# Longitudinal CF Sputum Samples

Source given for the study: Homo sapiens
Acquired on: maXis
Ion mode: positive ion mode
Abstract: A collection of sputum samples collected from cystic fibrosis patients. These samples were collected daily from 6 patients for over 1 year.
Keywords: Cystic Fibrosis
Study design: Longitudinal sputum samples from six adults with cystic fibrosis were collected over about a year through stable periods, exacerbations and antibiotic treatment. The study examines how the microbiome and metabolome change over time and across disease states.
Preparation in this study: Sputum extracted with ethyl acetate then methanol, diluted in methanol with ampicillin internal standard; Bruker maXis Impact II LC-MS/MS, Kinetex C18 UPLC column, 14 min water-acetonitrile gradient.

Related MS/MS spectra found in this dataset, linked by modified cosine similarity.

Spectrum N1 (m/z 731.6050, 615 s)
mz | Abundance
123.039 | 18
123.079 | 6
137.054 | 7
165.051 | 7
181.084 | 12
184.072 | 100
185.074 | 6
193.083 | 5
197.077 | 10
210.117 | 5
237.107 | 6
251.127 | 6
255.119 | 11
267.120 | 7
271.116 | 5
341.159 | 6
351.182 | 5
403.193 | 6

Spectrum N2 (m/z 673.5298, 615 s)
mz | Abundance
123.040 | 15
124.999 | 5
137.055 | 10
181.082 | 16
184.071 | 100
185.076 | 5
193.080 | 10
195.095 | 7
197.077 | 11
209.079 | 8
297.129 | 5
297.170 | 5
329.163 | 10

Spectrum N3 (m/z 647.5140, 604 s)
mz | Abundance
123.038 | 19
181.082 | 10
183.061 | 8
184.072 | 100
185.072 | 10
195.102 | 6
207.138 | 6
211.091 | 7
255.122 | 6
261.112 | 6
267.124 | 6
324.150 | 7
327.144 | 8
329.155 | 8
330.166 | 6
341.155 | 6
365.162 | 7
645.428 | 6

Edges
N1 - N2: 58.075 (+C4H10)
N1 - N3: 84.091 (+C6H12)

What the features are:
N2: SM 32:2;O2, C37H73N2O6P, [M+H]+; sphingomyelin by its class-specific fragments.
N1: sphingomyelin; SM 36:1;O2; C41H83N2O6P; [M+H]+.
N3: [M+H]+ of SM 30:1;O2, C35H71N2O6P (rule-based lipid annotation).
